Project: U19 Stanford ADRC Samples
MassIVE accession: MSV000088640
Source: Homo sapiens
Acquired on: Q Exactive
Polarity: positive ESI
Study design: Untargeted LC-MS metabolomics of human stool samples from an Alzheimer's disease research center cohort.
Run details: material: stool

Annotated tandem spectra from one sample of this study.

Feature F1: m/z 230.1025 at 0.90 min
213.0954 = 51;
212.0920 = 381 (C10H14NO4+);
211.1080 = 41;
185.1005 = 119;
184.0972 = 999 (C9H14NO3+);
183.1132 = 113;
168.0657 = 36;
167.0898 = 48;
166.0864 = 455 (C9H12NO2+);
152.0708 = 33;
139.0949 = 58;
138.0917 = 602 (C8H12NO+);
132.1022 = 41 (C6H14NO2+);
116.0708 = 150 (C5H10NO2+);
100.0757 = 106 (C5H10NO+);
86.0965 = 198 (C5H12N+);
84.0445 = 57 (C4H6NO+);
72.0811 = 597 (C4H10N+);
70.0655 = 61 (C4H8N+)
Annotation: Ion formula C10H16NO5+; adduct and structure open. Confidence 1.00.

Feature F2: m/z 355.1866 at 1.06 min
355.1865 = 999 (C17H27N2O6+ precursor);
309.1809 = 98 (C16H25N2O4+);
274.8304 = 25;
255.1332 = 22 (C12H19N2O4+);
226.1270 = 26;
225.1233 = 400 (C11H17N2O3+);
210.9756 = 22;
202.7988 = 23;
180.1027 = 23 (C10H14NO2+);
152.0708 = 21 (C8H10NO2+);
129.8941 = 21;
125.0712 = 255 (C6H9N2O+);
116.0708 = 41 (C5H10NO2+);
101.0597 = 97 (C5H9O2+);
83.0493 = 32 (C5H7O+);
70.0194 = 20;
60.0690 = 16;
59.0495 = 19 (C3H7O+);
55.0792 = 18;
55.0547 = 40 (C4H7+)
Annotation: Tentative composition C17H27N2O6+. Confidence 0.83.
Ranked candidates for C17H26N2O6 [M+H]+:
CC(C)(CO)C(O)C(=O)NCCC(=O)NCCc1ccc(O)c(O)c1 0.07
CC(C)CC1C(=O)N2CCCC2C2(O)OC(C(=O)O)(C(C)C)C(=O)N12 0.03
not listed 0.90

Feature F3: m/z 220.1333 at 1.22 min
220.1333 = 999 (C13H18NO2+ precursor);
178.1228 = 90 (C11H16NO+);
178.0498 = 25;
163.0390 = 21;
121.0843 = 61;
121.0651 = 21;
120.0810 = 673 (C8H10N+);
119.0494 = 86 (C8H7O+);
101.0598 = 230 (C5H9O2+);
91.0543 = 24;
90.9766 = 29;
87.0441 = 22;
83.0493 = 33 (C5H7O+);
59.0496 = 25;
58.0656 = 51 (C3H8N+);
55.0547 = 124 (C4H7+)
Annotation: Ion formula C13H18NO2+; adduct and structure open. Confidence 0.95.

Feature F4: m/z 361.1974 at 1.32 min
343.1861 = 78 (C16H27N2O6+);
325.1761 = 540 (C16H25N2O5+);
309.1810 = 107;
308.1687 = 205;
307.1654 = 999 (C16H23N2O4+);
270.0876 = 77;
249.1637 = 66;
221.1791 = 73;
218.1383 = 140 (C10H20NO4+);
210.1129 = 153 (C11H16NO3+);
201.1320 = 130;
200.1287 = 828 (C10H18NO3+);
170.0812 = 81 (C8H12NO3+);
166.1226 = 135 (C10H16NO+);
164.1072 = 303 (C10H14NO+);
164.0787 = 139;
163.0755 = 264 (C10H11O2+);
158.8282 = 68;
151.1734 = 77;
150.0921 = 71 (C9H12NO+);
145.0499 = 69 (C6H9O4+);
140.0713 = 95 (C7H10NO2+);
137.0604 = 159 (C8H9O2+);
116.0706 = 132 (C5H10NO2+);
110.0741 = 73;
110.0597 = 64 (C6H8NO+);
105.0336 = 114 (C7H5O+);
104.0835 = 75;
100.9367 = 70;
86.0965 = 140 (C5H12N+);
85.0285 = 80 (C4H5O2+);
84.0810 = 92 (C5H10N+);
81.0336 = 137 (C5H5O+);
77.9402 = 65
Annotation: Likely formula C16H28N2O7 ([M+H]+, ion C16H29N2O7+). Confidence 0.83.

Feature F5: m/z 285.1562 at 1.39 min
285.1559 = 999 (C12H21N4O4+ precursor);
267.1454 = 60 (C12H19N4O3+);
253.0863 = 15;
249.1348 = 35 (C12H17N4O2+);
219.1227 = 65;
195.0647 = 14 (C10H11O4+);
185.1031 = 15 (C7H13N4O2+);
170.0426 = 11;
167.0932 = 14;
153.0546 = 11;
150.0917 = 22 (C9H12NO+);
148.0511 = 17 (C7H6N3O+);
146.0926 = 24 (C5H12N3O2+);
137.0597 = 13;
135.0701 = 11;
131.0706 = 41 (C6H11O3+);
130.0866 = 22 (C6H12NO2+);
124.0762 = 12;
109.0536 = 11;
101.0598 = 22 (C5H9O2+);
100.0755 = 27 (C5H10NO+);
97.0651 = 13;
87.0442 = 352 (C4H7O2+);
84.0810 = 22 (C5H10N+);
81.0337 = 15 (C5H5O+);
70.0654 = 13;
69.0702 = 13
Annotation: Tentative composition C12H21N4O4+. Confidence 0.68.

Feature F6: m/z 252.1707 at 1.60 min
252.1712 = 140 (C13H22N3O2+ precursor);
246.1494 = 36;
235.1637 = 54;
234.1597 = 163 (C13H20N3O+);
234.1126 = 69;
229.0723 = 43;
208.9840 = 43;
206.1180 = 113 (C12H16NO2+);
206.0811 = 39;
193.9067 = 36;
175.1120 = 57 (C12H15O+);
171.1023 = 36;
151.1239 = 37;
146.0966 = 45 (C10H12N+);
135.0920 = 189 (C8H11N2+);
130.0866 = 286 (C6H12NO2+);
124.0953 = 83;
123.0919 = 999 (C7H11N2+);
121.8998 = 40;
121.1016 = 37;
121.0842 = 32;
121.0649 = 41 (C8H9O+);
112.0760 = 164 (C6H10NO+);
109.0653 = 40 (C7H9O+);
103.0392 = 45;
101.0599 = 93 (C5H9O2+);
95.0857 = 43 (C7H11+);
95.0493 = 41 (C6H7O+);
87.0442 = 77 (C4H7O2+);
84.0809 = 99 (C5H10N+);
81.0701 = 37;
80.1038 = 37;
72.0811 = 181 (C4H10N+);
70.0655 = 42 (C4H8N+);
59.0496 = 46 (C3H7O+);
50.0418 = 33
Annotation: Ion formula C13H22N3O2+; adduct and structure open. Confidence 0.90.

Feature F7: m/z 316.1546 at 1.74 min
316.1545 = 999 (C18H22NO4+ precursor);
299.2332 = 53;
285.1358 = 93 (C17H19NO3+•);
284.1287 = 19 (C17H18NO3+);
228.1594 = 72;
217.1054 = 50;
216.1232 = 144 (C10H18NO4+);
216.1023 = 309 (C13H14NO2+);
185.0838 = 67 (C12H11NO+•);
176.0921 = 29 (C7H14NO4+);
175.0969 = 75 (C8H15O4+);
160.9900 = 19;
159.0656 = 41 (C7H11O4+);
151.0384 = 17 (C8H7O3+);
150.0632 = 24;
149.0598 = 93 (C9H9O2+);
101.0599 = 109 (C5H9O2+);
99.0440 = 35 (C5H7O2+);
91.8903 = 20;
90.9699 = 15;
87.0442 = 333 (C4H7O2+);
84.0807 = 21 (C5H10N+);
83.0493 = 31 (C5H7O+);
77.9377 = 15;
72.0811 = 37 (C4H10N+);
68.0844 = 13;
61.0236 = 14;
59.0496 = 36 (C3H7O+);
58.0466 = 14;
57.0704 = 16 (C4H9+);
56.9849 = 15;
55.0547 = 77 (C4H7+);
54.9330 = 12;
53.0356 = 14
Annotation: Ion formula C18H22NO4+; adduct and structure open. Confidence 0.91.

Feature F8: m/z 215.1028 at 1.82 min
199.0966 = 112;
198.1135 = 47;
198.0961 = 64;
197.0926 = 645 (C9H13N2O3+);
193.0037 = 57;
192.9777 = 51;
181.0862 = 229;
171.1128 = 46 (C8H15N2O2+);
170.1543 = 80;
170.1004 = 112;
169.0974 = 999 (C8H13N2O2+);
155.0705 = 463 (C8H11O3+);
154.0864 = 81 (C8H12NO2+);
153.1024 = 282 (C8H13N2O+);
153.0912 = 52;
151.1120 = 52;
151.0756 = 112;
141.1027 = 162 (C7H13N2O+);
139.0759 = 56 (C8H11O2+);
137.0601 = 75 (C8H9O2+);
123.0806 = 73 (C8H11O+);
121.1014 = 49;
113.0599 = 48 (C6H9O2+);
109.0651 = 121 (C7H9O+);
107.0857 = 70 (C8H11+);
101.0599 = 59 (C5H9O2+);
99.0442 = 98 (C5H7O2+);
95.0857 = 57 (C7H11+);
95.0493 = 74 (C6H7O+);
93.0700 = 63 (C7H9+);
86.0602 = 217 (C4H8NO+);
82.0653 = 82 (C5H8N+);
81.0701 = 74 (C6H9+);
71.0495 = 40 (C4H7O+);
70.0655 = 70 (C4H8N+);
58.0656 = 59 (C3H8N+)
Annotation: Likely formula C9H14N2O4 ([M+H]+, ion C9H15N2O4+). Confidence 0.86.

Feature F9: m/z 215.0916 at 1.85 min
199.0969 = 64;
197.0926 = 137;
197.0813 = 46 (C10H13O4+);
193.0039 = 42;
181.0862 = 188;
179.0704 = 42 (C10H11O3+);
170.1542 = 31;
169.0974 = 279;
169.0866 = 61 (C9H13O3+);
169.0500 = 34;
163.0756 = 38;
156.0736 = 87;
155.0704 = 999 (C8H11O3+);
153.1024 = 52;
153.0913 = 60 (C9H13O2+);
151.0756 = 112 (C9H11O2+);
141.0549 = 44 (C7H9O3+);
139.0758 = 68 (C8H11O2+);
137.0964 = 36;
137.0603 = 116 (C8H9O2+);
135.0808 = 46 (C9H11O+);
133.0651 = 57 (C9H9O+);
125.0600 = 32;
123.0806 = 100 (C8H11O+);
111.0807 = 54 (C7H11O+);
109.0650 = 166 (C7H9O+);
105.0701 = 41 (C8H9+);
101.0599 = 31;
99.0442 = 115 (C5H7O2+);
97.0649 = 33;
95.0856 = 50 (C7H11+);
95.0493 = 64 (C6H7O+);
93.0700 = 53 (C7H9+);
86.0601 = 74;
81.0701 = 74 (C6H9+);
70.0655 = 38
Annotation: Likely formula C10H14O5 ([M+H]+, ion C10H15O5+). Confidence 0.91.

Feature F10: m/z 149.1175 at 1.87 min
146.0298 = 33;
132.1021 = 59;
130.9667 = 110;
128.0195 = 660;
123.0808 = 76;
121.9664 = 81;
118.0350 = 51;
110.0088 = 156;
107.9507 = 69;
105.9631 = 280;
105.0700 = 53;
105.0336 = 162;
105.0035 = 87;
100.0244 = 292;
91.0543 = 37;
89.9399 = 46;
89.0597 = 46 (C4H9O2+);
87.0442 = 35;
86.9928 = 63;
82.0139 = 95;
74.0685 = 48;
73.0651 = 918 (C4H9O+);
70.0654 = 30;
68.9825 = 38;
60.0530 = 36;
59.0496 = 999 (C3H7O+)
Annotation: Likely formula C7H16O3 ([M+H]+, ion C7H17O3+). Class: Organooxygen compounds. Confidence 0.96.

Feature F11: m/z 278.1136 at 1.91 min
278.1139 = 999 (C13H16N3O4+ precursor);
261.1225 = 50;
261.1067 = 133;
260.1031 = 605 (C13H14N3O3+);
245.0921 = 69;
243.1227 = 77;
236.8777 = 45;
232.1084 = 111 (C12H14N3O2+);
183.1025 = 33 (C10H15O3+);
182.9863 = 30;
179.1071 = 37 (C11H15O2+);
178.0866 = 136 (C10H12NO2+);
176.0710 = 63 (C10H10NO2+);
149.0235 = 150 (C8H5O3+);
141.0662 = 146 (C6H9N2O2+);
132.0811 = 40 (C9H10N+);
123.0806 = 39 (C8H11O+);
120.0446 = 71 (C7H6NO+);
101.0598 = 126 (C5H9O2+);
99.0444 = 43 (C5H7O2+);
95.0854 = 72 (C7H11+);
70.0654 = 40 (C4H8N+);
62.0128 = 28;
57.0704 = 26 (C4H9+);
56.0501 = 30 (C3H6N+);
55.0547 = 45 (C4H7+);
54.0747 = 26;
53.0689 = 26
Annotation: Ion formula C13H16N3O4+; adduct and structure open. Confidence 0.95.

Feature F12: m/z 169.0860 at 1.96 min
169.0861 = 49 (C9H13O3+ precursor);
155.0341 = 37;
151.0756 = 269 (C9H11O2+);
141.0550 = 44;
124.0840 = 34;
123.0807 = 344 (C8H11O+);
112.0476 = 35;
111.0442 = 491 (C6H7O2+);
110.0683 = 86;
109.0650 = 999 (C7H9O+);
109.0286 = 31;
107.0857 = 72 (C8H11+);
95.0856 = 39 (C7H11+);
81.0701 = 126 (C6H9+);
79.0544 = 36 (C6H7+)
Annotation: Level 3: related to the [M+H]+ ion of 4-hydroxy-3-methylbenzoic acid, Cc1cc(C(=O)O)ccc1O, with +CH4 (+16.0313 Da). Ion C9H13O3+, neutral C9H12O3. Treat the relationship as a lead only.

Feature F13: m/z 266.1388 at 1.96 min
266.1388 = 999 (C14H20NO4+ precursor);
247.0714 = 21;
221.1287 = 58;
181.1053 = 66;
180.1022 = 653 (C10H14NO2+);
148.0761 = 71 (C9H10NO+);
109.0650 = 23;
99.0441 = 24;
87.0442 = 323 (C4H7O2+)
Annotation: Ion formula C14H20NO4+; adduct and structure open. Confidence 0.99.

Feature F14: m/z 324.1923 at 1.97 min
279.1706 = 136 (C15H23N2O3+);
278.1148 = 39;
232.1083 = 53;
211.1444 = 35;
208.1168 = 127;
207.1132 = 999 (C11H15N2O2+);
189.1025 = 55 (C11H13N2O+);
183.1494 = 63 (C10H19N2O+);
101.0599 = 45 (C5H9O2+);
84.0811 = 31;
82.0653 = 30;
70.0654 = 103 (C4H8N+)
Annotation: Tentative composition C16H26N3O4+. Confidence 0.79.

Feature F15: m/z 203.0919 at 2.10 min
187.0969 = 150;
187.0604 = 69 (C8H11O5+);
185.0811 = 39;
184.1339 = 79;
169.0861 = 312;
168.0740 = 37;
167.1068 = 42;
167.0704 = 296 (C9H11O3+);
155.0342 = 54 (C7H7O4+);
151.0756 = 74;
144.1389 = 34;
141.0913 = 115 (C8H13O2+);
140.0790 = 128;
139.0757 = 999 (C8H11O2+);
127.0759 = 30;
125.0965 = 36;
125.0600 = 77 (C7H9O2+);
123.0807 = 244 (C8H11O+);
121.1015 = 45;
121.0651 = 43 (C8H9O+);
113.0235 = 188 (C5H5O3+);
111.0806 = 172 (C7H11O+);
111.0442 = 33;
109.0650 = 272 (C7H9O+);
107.0858 = 53 (C8H11+);
97.0650 = 50 (C6H9O+);
95.0857 = 87 (C7H11+);
93.0700 = 127 (C7H9+);
88.0394 = 100;
86.0966 = 45;
83.0858 = 65 (C6H11+);
81.0701 = 121 (C6H9+);
79.0545 = 55 (C6H7+);
69.0702 = 37;
67.0546 = 31
Annotation: Tentative composition C9H15O5+. Confidence 0.56.

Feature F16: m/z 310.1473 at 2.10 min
310.1473 = 999 (C16H24NO3S+ precursor);
293.1353 = 97;
292.1675 = 34;
292.1186 = 25;
264.1418 = 31 (C15H22NOS+);
224.1278 = 37 (C12H18NO3+);
221.0800 = 27;
207.1134 = 37;
193.1341 = 146;
177.0914 = 22;
161.0963 = 22;
146.0273 = 585 (C5H8NO2S+);
140.0707 = 28 (C7H10NO2+);
136.0759 = 23;
130.0502 = 44 (C5H8NO3+);
127.0756 = 34 (C7H11O2+);
126.0915 = 22;
123.0805 = 29 (C8H11O+);
111.0441 = 24 (C6H7O2+);
109.0651 = 28 (C7H9O+);
105.0007 = 33 (C3H5O2S+);
103.0391 = 37 (C4H7O3+);
101.0599 = 145 (C5H9O2+);
100.0216 = 103 (C4H6NS+);
95.0856 = 28 (C7H11+);
91.8912 = 26;
89.0599 = 26;
87.0442 = 66 (C4H7O2+);
85.0286 = 29 (C4H5O2+);
84.0809 = 26 (C5H10N+);
83.0494 = 53 (C5H7O+);
81.0339 = 23;
70.0656 = 23;
69.0339 = 23;
59.0496 = 27 (C3H7O+);
55.0548 = 45 (C4H7+)
Annotation: Tentative composition C16H24NO3S+. Confidence 0.60.

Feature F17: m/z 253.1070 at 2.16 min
253.1052 = 539 (C13H17O5+ precursor);
237.1122 = 59;
236.1004 = 132;
235.1439 = 69;
235.1330 = 74;
235.0968 = 999 (C13H15O4+);
219.1023 = 57;
218.0900 = 56;
217.0863 = 365 (C13H13O3+);
209.1281 = 73;
209.1177 = 57 (C12H17O3+);
208.0973 = 87;
207.1498 = 76;
207.1019 = 90 (C12H15O3+);
205.0866 = 249 (C12H13O3+);
191.0709 = 56 (C11H11O3+);
189.0915 = 243 (C12H13O2+);
181.0496 = 178 (C9H9O4+);
175.0754 = 97 (C11H11O2+);
157.0651 = 112 (C11H9O+);
139.0869 = 153;
137.0600 = 139 (C8H9O2+);
135.0807 = 60 (C9H11O+);
123.0807 = 62 (C8H11O+);
116.0708 = 71;
109.0650 = 106 (C7H9O+);
103.0755 = 65 (C5H11O2+);
101.0599 = 81 (C5H9O2+);
99.0441 = 95 (C5H7O2+);
97.0650 = 60 (C6H9O+);
91.8907 = 63;
89.0597 = 116 (C4H9O2+);
87.0441 = 120 (C4H7O2+);
81.0336 = 77 (C5H5O+);
67.0546 = 54 (C5H7+);
59.0496 = 161 (C3H7O+)
Annotation: Likely formula C13H16O5 ([M+H]+, ion C13H17O5+). Confidence 0.95.

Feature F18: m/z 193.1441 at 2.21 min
170.9734 = 55;
157.1223 = 31;
149.0599 = 30;
135.0807 = 31;
135.0444 = 153;
117.0912 = 35;
109.9589 = 59;
107.9600 = 102;
60.0530 = 47;
59.0496 = 999 (C3H7O+);
58.0656 = 69;
57.0340 = 75 (C3H5O+)
Annotation: Likely formula C9H20O4 ([M+H]+, ion C9H21O4+). Class: Organooxygen compounds. Confidence 0.94.
Ranked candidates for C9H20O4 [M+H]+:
2-[2-(2-hydroxypropoxy)propoxy]propan-1-ol, CC(O)COC(C)COC(C)CO 0.34
3-[3-(3-hydroxypropoxy)propoxy]propan-1-ol, OCCCOCCCOCCCO 0.28
1-[2-(2-hydroxypropoxy)propoxy]propan-2-ol, CC(O)COCC(C)OCC(C)O 0.05
not listed 0.33
